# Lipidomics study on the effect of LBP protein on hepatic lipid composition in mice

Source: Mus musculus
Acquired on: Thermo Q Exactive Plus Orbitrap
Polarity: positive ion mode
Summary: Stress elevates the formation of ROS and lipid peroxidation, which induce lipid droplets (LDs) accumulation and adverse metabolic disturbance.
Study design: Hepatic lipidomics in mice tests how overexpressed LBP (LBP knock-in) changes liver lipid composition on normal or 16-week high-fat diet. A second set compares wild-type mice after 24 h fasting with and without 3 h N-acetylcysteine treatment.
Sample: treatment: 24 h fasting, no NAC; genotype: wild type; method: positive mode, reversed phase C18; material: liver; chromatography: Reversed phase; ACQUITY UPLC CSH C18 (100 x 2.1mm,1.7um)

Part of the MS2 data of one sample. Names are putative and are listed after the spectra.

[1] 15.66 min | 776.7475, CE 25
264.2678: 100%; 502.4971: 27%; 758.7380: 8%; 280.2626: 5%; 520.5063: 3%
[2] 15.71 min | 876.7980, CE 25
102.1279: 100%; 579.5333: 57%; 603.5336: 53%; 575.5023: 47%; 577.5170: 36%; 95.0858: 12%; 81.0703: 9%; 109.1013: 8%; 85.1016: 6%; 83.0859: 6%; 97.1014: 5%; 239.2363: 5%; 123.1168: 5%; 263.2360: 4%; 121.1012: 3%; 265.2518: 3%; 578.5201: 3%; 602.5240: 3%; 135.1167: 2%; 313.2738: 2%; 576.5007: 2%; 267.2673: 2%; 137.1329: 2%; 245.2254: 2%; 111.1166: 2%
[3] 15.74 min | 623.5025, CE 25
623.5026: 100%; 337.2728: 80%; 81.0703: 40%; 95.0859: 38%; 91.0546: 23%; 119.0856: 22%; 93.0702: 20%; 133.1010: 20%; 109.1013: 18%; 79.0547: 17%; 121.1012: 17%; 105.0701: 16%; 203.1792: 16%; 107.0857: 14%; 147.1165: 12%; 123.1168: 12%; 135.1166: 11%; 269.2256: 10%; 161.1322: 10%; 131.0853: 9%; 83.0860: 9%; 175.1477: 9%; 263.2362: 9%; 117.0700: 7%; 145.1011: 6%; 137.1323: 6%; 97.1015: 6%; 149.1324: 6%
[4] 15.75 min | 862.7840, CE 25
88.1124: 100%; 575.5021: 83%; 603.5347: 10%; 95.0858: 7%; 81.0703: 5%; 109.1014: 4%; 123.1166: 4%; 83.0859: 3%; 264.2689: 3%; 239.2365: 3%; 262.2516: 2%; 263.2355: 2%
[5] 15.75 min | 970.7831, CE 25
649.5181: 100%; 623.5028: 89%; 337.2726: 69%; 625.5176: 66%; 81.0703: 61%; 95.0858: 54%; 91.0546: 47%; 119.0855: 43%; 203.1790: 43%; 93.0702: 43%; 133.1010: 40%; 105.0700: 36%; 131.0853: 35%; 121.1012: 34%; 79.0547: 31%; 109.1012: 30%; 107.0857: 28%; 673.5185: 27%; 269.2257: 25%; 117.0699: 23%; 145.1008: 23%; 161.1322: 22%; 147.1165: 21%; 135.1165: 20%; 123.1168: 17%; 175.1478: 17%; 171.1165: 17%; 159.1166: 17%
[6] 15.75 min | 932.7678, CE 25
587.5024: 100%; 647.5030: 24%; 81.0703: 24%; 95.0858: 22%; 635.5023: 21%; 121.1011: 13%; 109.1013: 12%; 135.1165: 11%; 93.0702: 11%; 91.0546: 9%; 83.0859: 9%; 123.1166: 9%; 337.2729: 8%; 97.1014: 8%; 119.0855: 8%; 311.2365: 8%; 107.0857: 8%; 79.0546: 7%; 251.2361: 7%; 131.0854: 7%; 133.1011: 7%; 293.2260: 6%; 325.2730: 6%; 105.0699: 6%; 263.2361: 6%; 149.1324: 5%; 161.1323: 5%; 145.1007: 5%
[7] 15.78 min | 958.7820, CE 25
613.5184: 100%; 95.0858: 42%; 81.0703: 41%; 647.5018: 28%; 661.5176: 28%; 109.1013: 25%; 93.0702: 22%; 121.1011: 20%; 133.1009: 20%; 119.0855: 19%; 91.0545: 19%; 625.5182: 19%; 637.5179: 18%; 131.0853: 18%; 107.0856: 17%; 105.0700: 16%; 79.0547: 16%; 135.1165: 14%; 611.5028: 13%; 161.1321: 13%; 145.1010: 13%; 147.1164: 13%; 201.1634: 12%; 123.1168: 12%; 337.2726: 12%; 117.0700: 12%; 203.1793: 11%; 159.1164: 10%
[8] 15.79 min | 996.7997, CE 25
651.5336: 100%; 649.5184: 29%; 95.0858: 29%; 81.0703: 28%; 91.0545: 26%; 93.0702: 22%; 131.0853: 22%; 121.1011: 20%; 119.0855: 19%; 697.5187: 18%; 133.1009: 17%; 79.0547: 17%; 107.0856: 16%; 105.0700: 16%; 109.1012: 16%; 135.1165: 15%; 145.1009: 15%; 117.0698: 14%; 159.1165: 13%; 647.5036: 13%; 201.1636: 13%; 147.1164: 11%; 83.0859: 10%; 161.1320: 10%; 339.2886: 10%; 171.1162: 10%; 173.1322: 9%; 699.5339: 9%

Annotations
1 (776.7475): Likely formula C50H97NO4 ([M+H]+, ion C50H98NO4+).
Ranked candidates for C50H97NO4 [M+H]+: CCCCCCCCCCCCCC=CC(O)C(COC(=O)CCCCCCCCCCCCCCC)NC(=O)CCCCCCCCCCCCCCC 0.46; CCCCCCCCCCCCCC=CC(O)C(CO)N(C(=O)CCCCCCCCCCCCCCC)C(=O)CCCCCCCCCCCCCCC 0.04; other 0.50
Peak assignments: m/z 264.2678 C18H34N+; m/z 280.2626 C18H34NO+; m/z 502.4971 C34H64NO+; m/z 758.7380 C50H96NO3+ (loss of H2O)
2 (876.7980): Composition C55H106NO6+; not identified further. Confidence 0.99.
Peak assignments: m/z 81.0703 C6H9+; m/z 83.0859 C6H11+; m/z 85.1016 C6H13+; m/z 95.0858 C7H11+; m/z 97.1014 C7H13+; m/z 109.1013 C8H13+; m/z 123.1168 C9H15+; m/z 239.2363 C16H31O+; m/z 575.5023 C37H67O4+; m/z 579.5333 C37H71O4+; m/z 603.5336 C39H71O4+
3 (623.5025): Likely formula C41H68O5 ([M+H-H2O]+, ion C41H67O4+). Confidence 0.92.
Peak assignments: m/z 79.0547 C6H7+; m/z 81.0703 C6H9+; m/z 83.0860 C6H11+; m/z 91.0546 C7H7+; m/z 93.0702 C7H9+; m/z 95.0859 C7H11+; m/z 97.1015 C7H13+; m/z 105.0701 C8H9+; m/z 107.0857 C8H11+; m/z 109.1013 C8H13+; m/z 117.0700 C9H9+; m/z 119.0856 C9H11+; m/z 121.1012 C9H13+; m/z 123.1168 C9H15+; m/z 131.0853 C10H11+; m/z 133.1010 C10H13+; m/z 135.1166 C10H15+; m/z 137.1323 C10H17+; m/z 145.1011 C11H13+; m/z 147.1165 C11H15+; m/z 149.1324 C11H17+; m/z 161.1322 C12H17+; m/z 175.1477 C13H19+; m/z 203.1792 C15H23+; m/z 263.2362 C18H31O+; m/z 269.2256 C20H29+; m/z 337.2728 C21H37O3+; m/z 623.5026 precursor
4 (862.7840): Composition C54H104NO6+; not identified further. Likely class: Glycerolipids.
Peak assignments: m/z 81.0703 C6H9+; m/z 95.0858 C7H11+; m/z 109.1014 C8H13+; m/z 575.5021 C37H67O4+; m/z 603.5347 C39H71O4+
5 (970.7831): Likely formula C63H100O6 ([M+NH4]+, ion C63H104NO6+). Likely class: Glycerolipids. Confidence 0.99.
Peak assignments: m/z 79.0547 C6H7+; m/z 81.0703 C6H9+; m/z 91.0546 C7H7+; m/z 93.0702 C7H9+; m/z 95.0858 C7H11+; m/z 105.0700 C8H9+; m/z 107.0857 C8H11+; m/z 109.1012 C8H13+; m/z 117.0699 C9H9+; m/z 119.0855 C9H11+; m/z 121.1012 C9H13+; m/z 123.1168 C9H15+; m/z 131.0853 C10H11+; m/z 133.1010 C10H13+; m/z 135.1165 C10H15+; m/z 145.1008 C11H13+; m/z 147.1165 C11H15+; m/z 159.1166 C12H15+; m/z 161.1322 C12H17+; m/z 171.1165 C13H15+; m/z 175.1478 C13H19+; m/z 203.1790 C15H23+; m/z 269.2257 C20H29+; m/z 623.5028 C41H67O4+; m/z 625.5176 C41H69O4+; m/z 649.5181 C43H69O4+; m/z 673.5185 C45H69O4+
6 (932.7678): Lipid: TG 57:9 (C60H98O6, [M+NH4]+).
Peak assignments: m/z 79.0546 C6H7+; m/z 81.0703 C6H9+; m/z 83.0859 C6H11+; m/z 91.0546 C7H7+; m/z 93.0702 C7H9+; m/z 95.0858 C7H11+; m/z 97.1014 C7H13+; m/z 105.0699 C8H9+; m/z 107.0857 C8H11+; m/z 109.1013 C8H13+; m/z 119.0855 C9H11+; m/z 121.1011 C9H13+; m/z 123.1166 C9H15+; m/z 131.0854 C10H11+; m/z 133.1011 C10H13+; m/z 135.1165 C10H15+; m/z 145.1007 C11H13+; m/z 149.1324 C11H17+; m/z 161.1323 C12H17+; m/z 263.2361 C18H31O+; m/z 293.2260 C22H29+; m/z 311.2365 C22H31O+; m/z 325.2730 C20H37O3+; m/z 337.2729 C21H37O3+; m/z 587.5024 C38H67O4+; m/z 635.5023 C42H67O4+; m/z 647.5030 C43H67O4+
7 (958.7820): Lipid: TG 59:10 (C62H100O6, [M+NH4]+).
Peak assignments: m/z 79.0547 C6H7+; m/z 81.0703 C6H9+; m/z 91.0545 C7H7+; m/z 93.0702 C7H9+; m/z 95.0858 C7H11+; m/z 105.0700 C8H9+; m/z 107.0856 C8H11+; m/z 109.1013 C8H13+; m/z 117.0700 C9H9+; m/z 119.0855 C9H11+; m/z 121.1011 C9H13+; m/z 123.1168 C9H15+; m/z 131.0853 C10H11+; m/z 133.1009 C10H13+; m/z 135.1165 C10H15+; m/z 145.1010 C11H13+; m/z 147.1164 C11H15+; m/z 159.1164 C12H15+; m/z 161.1321 C12H17+; m/z 201.1634 C15H21+; m/z 203.1793 C15H23+; m/z 337.2726 C21H37O3+; m/z 611.5028 C40H67O4+; m/z 613.5184 C40H69O4+; m/z 625.5182 C41H69O4+; m/z 637.5179 C42H69O4+; m/z 647.5018 C43H67O4+; m/z 661.5176 C44H69O4+
8 (996.7997): [M+NH4]+ of TG 62:12, C65H102O6 (rule-based lipid annotation).
Peak assignments: m/z 79.0547 C6H7+; m/z 81.0703 C6H9+; m/z 83.0859 C6H11+; m/z 91.0545 C7H7+; m/z 93.0702 C7H9+; m/z 95.0858 C7H11+; m/z 105.0700 C8H9+; m/z 107.0856 C8H11+; m/z 109.1012 C8H13+; m/z 117.0698 C9H9+; m/z 119.0855 C9H11+; m/z 121.1011 C9H13+; m/z 131.0853 C10H11+; m/z 133.1009 C10H13+; m/z 135.1165 C10H15+; m/z 145.1009 C11H13+; m/z 147.1164 C11H15+; m/z 159.1165 C12H15+; m/z 161.1320 C12H17+; m/z 171.1162 C13H15+; m/z 173.1322 C13H17+; m/z 201.1636 C15H21+; m/z 339.2886 C21H39O3+; m/z 647.5036 C43H67O4+; m/z 649.5184 C43H69O4+; m/z 651.5336 C43H71O4+; m/z 697.5187 C47H69O4+; m/z 699.5339 C47H71O4+
